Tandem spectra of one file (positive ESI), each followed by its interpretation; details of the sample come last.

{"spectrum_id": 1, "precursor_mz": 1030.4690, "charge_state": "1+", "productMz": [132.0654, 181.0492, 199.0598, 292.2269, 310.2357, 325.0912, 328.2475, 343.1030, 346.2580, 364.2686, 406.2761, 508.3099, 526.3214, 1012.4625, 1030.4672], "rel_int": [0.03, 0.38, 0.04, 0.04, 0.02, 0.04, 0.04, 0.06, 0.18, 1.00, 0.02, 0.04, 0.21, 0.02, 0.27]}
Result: Unassigned. Eluted at 4.3 min.

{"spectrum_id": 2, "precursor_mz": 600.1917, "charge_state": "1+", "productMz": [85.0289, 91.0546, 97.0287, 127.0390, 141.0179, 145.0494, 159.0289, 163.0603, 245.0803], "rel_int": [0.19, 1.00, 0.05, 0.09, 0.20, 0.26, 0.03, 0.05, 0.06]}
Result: C26H34NO15+; most likely C26H30O15 as [M+NH4]+. No structure assigned. Confidence 0.95. Eluted at 4.3 min.
Assigned peaks: 85.0289 C4H5O2+; 91.0546 C7H7+; 97.0287 C5H5O2+; 127.0390 C6H7O3+; 141.0179 C6H5O4+; 145.0494 C6H9O4+; 163.0603 C6H11O5+; 245.0803 C14H13O4+

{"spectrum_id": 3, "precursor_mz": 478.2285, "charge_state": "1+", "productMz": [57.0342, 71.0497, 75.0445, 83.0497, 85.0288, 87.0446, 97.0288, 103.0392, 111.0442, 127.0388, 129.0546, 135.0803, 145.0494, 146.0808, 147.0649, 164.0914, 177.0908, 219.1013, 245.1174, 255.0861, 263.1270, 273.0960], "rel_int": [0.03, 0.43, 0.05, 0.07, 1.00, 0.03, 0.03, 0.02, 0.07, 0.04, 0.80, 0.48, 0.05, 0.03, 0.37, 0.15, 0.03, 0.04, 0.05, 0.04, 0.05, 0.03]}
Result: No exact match. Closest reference: 2-Phenylethyl D-rutinoside, CC1OC(OCC2OC(OCCc3ccccc3)C(O)C(O)C2O)C(O)C(O)C1O ([M+NH4]+ 448.2177), shifted by +30.0106 (+CH2O). 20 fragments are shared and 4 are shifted. Formula C21H32O11, [M+NH4]+. Treat the relationship as a lead only. Eluted at 4.3 min.
Assigned peaks: 57.0342 C3H5O+; 71.0497 C4H7O+; 75.0445 C3H7O2+; 83.0497 C5H7O+; 85.0288 C4H5O2+; 87.0446 C4H7O2+; 97.0288 C5H5O2+; 103.0392 C4H7O3+; 111.0442 C6H7O2+; 127.0388 C6H7O3+; 129.0546 C6H9O3+; 135.0803 C9H11O+; 145.0494 C6H9O4+; 146.0808 C6H12NO3+; 147.0649 C6H11O4+; 164.0914 C6H14NO4+; 245.1174 C15H17O3+; 255.0861 C12H15O6+; 273.0960 C12H17O7+

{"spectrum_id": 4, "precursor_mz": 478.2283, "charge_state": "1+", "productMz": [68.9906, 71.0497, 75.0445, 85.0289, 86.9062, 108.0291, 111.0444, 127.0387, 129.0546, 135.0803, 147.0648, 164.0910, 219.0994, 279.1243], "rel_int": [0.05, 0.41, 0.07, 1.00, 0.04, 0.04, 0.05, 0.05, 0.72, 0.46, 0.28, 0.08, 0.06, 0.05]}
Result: C21H36NO11+; most likely C21H32O11 as [M+NH4]+. No structure assigned. Likely class: Organooxygen compounds. Confidence 0.99. Eluted at 4.3 min.
Assigned peaks: 71.0497 C4H7O+; 75.0445 C3H7O2+; 85.0289 C4H5O2+; 111.0444 C6H7O2+; 127.0387 C6H7O3+; 129.0546 C6H9O3+; 135.0803 C9H11O+; 147.0648 C6H11O4+; 164.0910 C6H14NO4+

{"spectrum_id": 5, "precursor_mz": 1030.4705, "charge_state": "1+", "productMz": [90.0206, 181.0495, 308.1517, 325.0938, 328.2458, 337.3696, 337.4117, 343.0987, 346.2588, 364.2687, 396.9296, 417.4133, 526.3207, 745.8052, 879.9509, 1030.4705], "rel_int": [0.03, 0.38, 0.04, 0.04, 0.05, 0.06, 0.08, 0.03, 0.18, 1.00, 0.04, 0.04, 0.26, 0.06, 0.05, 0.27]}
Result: Unassigned. Eluted at 4.3 min.

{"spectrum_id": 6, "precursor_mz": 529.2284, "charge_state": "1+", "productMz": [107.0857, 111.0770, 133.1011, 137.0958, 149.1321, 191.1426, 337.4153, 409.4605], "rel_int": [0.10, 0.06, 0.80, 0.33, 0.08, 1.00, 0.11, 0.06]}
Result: Ion formula C25H37O12+; adduct and structure open. Confidence 0.96. Eluted at 4.4 min.
Assigned peaks: 107.0857 C8H11+; 133.1011 C10H13+; 137.0958 C9H13O+; 149.1321 C11H17+; 191.1426 C13H19O+
Ranked candidates for C25H38O13 [M+H-H2O]+: CC1=CC(=O)CC(C)(C)C1C=CC(C)OC1OC(CO)C(OC2OC(C(=O)O)C(O)C(O)C2O)C(O)C1O, p=18%; CC1=CC(=O)CC(C)(C)C1C=CC(C)OC1OC(CO)C(O)C(O)C1OC1OC(C(=O)O)C(O)C(O)C1O, p=4%; none of these, p=78%

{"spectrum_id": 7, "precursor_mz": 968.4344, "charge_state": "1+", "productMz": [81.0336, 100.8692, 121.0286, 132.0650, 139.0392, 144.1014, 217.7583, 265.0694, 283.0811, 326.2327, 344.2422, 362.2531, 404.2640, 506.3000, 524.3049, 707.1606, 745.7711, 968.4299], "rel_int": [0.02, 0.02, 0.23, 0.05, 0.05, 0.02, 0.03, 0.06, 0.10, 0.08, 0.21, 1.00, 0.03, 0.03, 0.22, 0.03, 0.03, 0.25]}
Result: No annotation. Eluted at 4.4 min.

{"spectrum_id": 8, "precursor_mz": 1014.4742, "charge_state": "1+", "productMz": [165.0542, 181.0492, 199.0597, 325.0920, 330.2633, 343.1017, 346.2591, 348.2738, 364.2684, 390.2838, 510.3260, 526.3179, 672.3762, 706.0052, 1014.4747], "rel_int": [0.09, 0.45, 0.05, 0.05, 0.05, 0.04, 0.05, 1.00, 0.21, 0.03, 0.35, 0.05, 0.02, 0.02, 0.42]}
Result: Unknown. Eluted at 4.4 min.

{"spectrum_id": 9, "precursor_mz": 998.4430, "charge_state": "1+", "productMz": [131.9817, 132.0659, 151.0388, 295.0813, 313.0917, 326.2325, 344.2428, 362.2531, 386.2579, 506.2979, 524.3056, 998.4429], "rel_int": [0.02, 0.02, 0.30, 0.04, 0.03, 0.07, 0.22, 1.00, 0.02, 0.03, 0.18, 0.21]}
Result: Unassigned. Eluted at 4.4 min.

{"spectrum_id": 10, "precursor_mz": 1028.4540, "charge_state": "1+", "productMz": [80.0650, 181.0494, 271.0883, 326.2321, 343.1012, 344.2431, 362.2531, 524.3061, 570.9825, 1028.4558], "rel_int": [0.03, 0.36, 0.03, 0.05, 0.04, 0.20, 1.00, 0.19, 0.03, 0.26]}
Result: Unknown. Eluted at 4.5 min.

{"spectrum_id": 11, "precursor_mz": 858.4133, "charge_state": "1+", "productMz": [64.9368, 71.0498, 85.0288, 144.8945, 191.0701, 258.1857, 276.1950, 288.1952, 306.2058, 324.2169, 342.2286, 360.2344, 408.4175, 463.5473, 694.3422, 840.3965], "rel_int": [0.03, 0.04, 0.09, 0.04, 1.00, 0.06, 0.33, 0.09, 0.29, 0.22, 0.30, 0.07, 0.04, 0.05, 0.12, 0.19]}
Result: No confident match or formula. Eluted at 4.5 min.

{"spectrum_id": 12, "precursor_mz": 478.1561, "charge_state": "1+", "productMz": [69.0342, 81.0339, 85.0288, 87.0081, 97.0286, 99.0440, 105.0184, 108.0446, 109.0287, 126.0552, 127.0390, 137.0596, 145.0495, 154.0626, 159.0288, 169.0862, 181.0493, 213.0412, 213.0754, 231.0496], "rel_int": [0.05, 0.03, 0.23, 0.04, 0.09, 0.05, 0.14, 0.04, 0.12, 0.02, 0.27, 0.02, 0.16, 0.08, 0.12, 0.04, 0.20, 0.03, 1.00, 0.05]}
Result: Ion formula C19H28NO13+; adduct and structure open. Confidence 1.00. Eluted at 4.5 min.
Assigned peaks: 69.0342 C4H5O+; 85.0288 C4H5O2+; 97.0286 C5H5O2+; 99.0440 C5H7O2+; 105.0184 C3H5O4+; 109.0287 C6H5O2+; 127.0390 C6H7O3+; 145.0495 C6H9O4+; 159.0288 C6H7O5+; 181.0493 C9H9O4+; 213.0754 C10H13O5+; 231.0496 C9H11O7+

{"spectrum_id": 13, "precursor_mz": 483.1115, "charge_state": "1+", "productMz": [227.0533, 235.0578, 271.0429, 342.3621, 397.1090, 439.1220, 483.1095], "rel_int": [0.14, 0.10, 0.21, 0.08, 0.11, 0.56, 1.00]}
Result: C19H24NaO13+; most likely C19H24O13 as [M+Na]+. No structure assigned. Confidence 0.96. Eluted at 4.5 min.
Assigned peaks: 227.0533 C8H12NaO6+; 235.0578 C10H12NaO5+; 271.0429 C9H12NaO8+; 397.1090 C16H22NaO10+; 439.1220 C18H24NaO11+; 483.1095 precursor

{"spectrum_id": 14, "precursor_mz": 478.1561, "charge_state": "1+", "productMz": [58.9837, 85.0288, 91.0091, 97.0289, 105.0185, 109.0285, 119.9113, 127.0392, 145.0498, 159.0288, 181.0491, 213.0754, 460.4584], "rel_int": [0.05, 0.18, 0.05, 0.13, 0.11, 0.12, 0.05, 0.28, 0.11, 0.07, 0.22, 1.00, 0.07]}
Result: C19H28NO13+; most likely C19H24O13 as [M+NH4]+. No structure assigned. Likely class: Tannins. Confidence 0.97. Eluted at 4.5 min.
Assigned peaks: 85.0288 C4H5O2+; 97.0289 C5H5O2+; 105.0185 C3H5O4+; 109.0285 C6H5O2+; 127.0392 C6H7O3+; 145.0498 C6H9O4+; 159.0288 C6H7O5+; 181.0491 C9H9O4+; 213.0754 C10H13O5+
Ranked candidates for C19H24O13 [M+NH4]+: COC(=O)c1cc(OC)c(OC2OC(COC(=O)CC(=O)O)C(O)C(O)C2O)c(OC)c1 (in silico), p=19%; none of these, p=81%

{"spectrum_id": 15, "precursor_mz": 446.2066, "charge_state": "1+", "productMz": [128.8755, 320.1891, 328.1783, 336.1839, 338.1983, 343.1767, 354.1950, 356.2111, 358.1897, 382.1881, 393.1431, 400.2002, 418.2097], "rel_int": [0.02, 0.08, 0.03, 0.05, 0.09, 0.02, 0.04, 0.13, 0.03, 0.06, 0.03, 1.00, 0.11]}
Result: No confident match or formula. Eluted at 4.5 min.

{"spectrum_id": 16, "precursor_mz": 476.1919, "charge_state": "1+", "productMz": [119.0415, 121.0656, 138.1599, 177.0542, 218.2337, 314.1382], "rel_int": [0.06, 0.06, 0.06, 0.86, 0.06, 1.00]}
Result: C24H30NO9+; most likely C24H29NO9 as [M+H]+. No structure assigned. Confidence 0.98. Eluted at 4.6 min.
Assigned peaks: 121.0656 C8H9O+; 177.0542 C10H9O3+; 314.1382 C18H20NO4+
Ranked candidates for C24H29NO9 [M+H]+: COc1cc(C=CC(=O)NCCc2ccc(O)cc2)ccc1OC1OC(CO)C(O)C(O)C1O, p=47%; N-feruloyl tyramine-4-O-glucoside, COc1cc(C=CC(=O)NCCc2ccc(OC3OC(CO)C(O)C(O)C3O)cc2)ccc1O, p=30%; none of these, p=23%

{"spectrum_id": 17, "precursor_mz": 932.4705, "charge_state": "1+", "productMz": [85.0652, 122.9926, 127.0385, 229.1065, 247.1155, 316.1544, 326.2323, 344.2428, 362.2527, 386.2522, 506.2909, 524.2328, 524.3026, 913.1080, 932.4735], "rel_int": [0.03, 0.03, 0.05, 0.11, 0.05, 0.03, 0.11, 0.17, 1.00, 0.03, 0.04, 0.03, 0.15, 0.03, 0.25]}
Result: Unknown. Eluted at 4.6 min.

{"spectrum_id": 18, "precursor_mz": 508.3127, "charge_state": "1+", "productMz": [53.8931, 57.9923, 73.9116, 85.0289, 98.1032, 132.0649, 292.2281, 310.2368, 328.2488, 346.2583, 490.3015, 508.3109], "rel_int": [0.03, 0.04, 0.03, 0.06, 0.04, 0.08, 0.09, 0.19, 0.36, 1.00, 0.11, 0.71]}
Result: Ion formula C24H46NO10+; adduct and structure open. Confidence 1.00. Eluted at 4.8 min.
Assigned peaks: 85.0289 C4H5O2+; 132.0649 C5H10NO3+; 310.2368 C18H32NO3+; 328.2488 C18H34NO4+; 346.2583 C18H36NO5+; 490.3015 C24H44NO9+; 508.3109 precursor

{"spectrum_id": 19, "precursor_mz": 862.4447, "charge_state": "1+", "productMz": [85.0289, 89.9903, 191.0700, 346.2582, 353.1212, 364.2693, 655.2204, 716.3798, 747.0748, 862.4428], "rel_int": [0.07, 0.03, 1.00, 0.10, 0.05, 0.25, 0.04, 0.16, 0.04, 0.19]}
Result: No annotation. Eluted at 4.8 min.

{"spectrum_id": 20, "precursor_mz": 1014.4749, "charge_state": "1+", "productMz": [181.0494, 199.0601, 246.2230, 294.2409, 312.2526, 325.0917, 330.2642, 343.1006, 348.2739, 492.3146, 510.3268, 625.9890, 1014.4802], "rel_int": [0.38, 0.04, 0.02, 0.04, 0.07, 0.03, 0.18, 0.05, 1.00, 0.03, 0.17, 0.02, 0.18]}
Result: No confident match or formula. Eluted at 4.9 min.

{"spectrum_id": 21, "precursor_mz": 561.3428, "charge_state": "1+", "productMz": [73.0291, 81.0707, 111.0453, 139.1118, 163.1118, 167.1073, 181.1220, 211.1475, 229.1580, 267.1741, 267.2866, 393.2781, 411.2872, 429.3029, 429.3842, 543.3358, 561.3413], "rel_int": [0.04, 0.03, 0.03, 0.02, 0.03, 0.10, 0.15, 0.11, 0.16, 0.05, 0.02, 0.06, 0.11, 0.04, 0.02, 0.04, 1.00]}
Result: Ion formula C32H49O8+; adduct and structure open. Confidence 1.00. Eluted at 4.9 min.
Assigned peaks: 73.0291 C3H5O2+; 81.0707 C6H9+; 139.1118 C9H15O+; 163.1118 C11H15O+; 167.1073 C10H15O2+; 181.1220 C11H17O2+; 211.1475 C16H19+; 229.1580 C16H21O+; 267.1741 C19H23O+; 393.2781 C27H37O2+; 561.3413 precursor

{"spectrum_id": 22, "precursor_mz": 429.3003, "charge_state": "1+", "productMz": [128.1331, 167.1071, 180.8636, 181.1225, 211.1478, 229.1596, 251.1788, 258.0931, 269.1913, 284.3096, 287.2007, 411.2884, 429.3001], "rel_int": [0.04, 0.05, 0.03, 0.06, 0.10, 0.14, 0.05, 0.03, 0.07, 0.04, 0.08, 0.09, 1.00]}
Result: Ion formula C27H41O4+; adduct and structure open. Confidence 0.94. Eluted at 4.9 min.
Assigned peaks: 167.1071 C10H15O2+; 181.1225 C11H17O2+; 211.1478 C16H19+; 229.1596 C16H21O+; 251.1788 C19H23+; 269.1913 C19H25O+; 287.2007 C19H27O2+; 411.2884 C27H39O3+; 429.3001 precursor

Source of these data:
Sample origin: Albuca bracteata
Instrument: Orbitrap Fusion
Material: flower
Setting: botanical garden, adult live plants
Dataset: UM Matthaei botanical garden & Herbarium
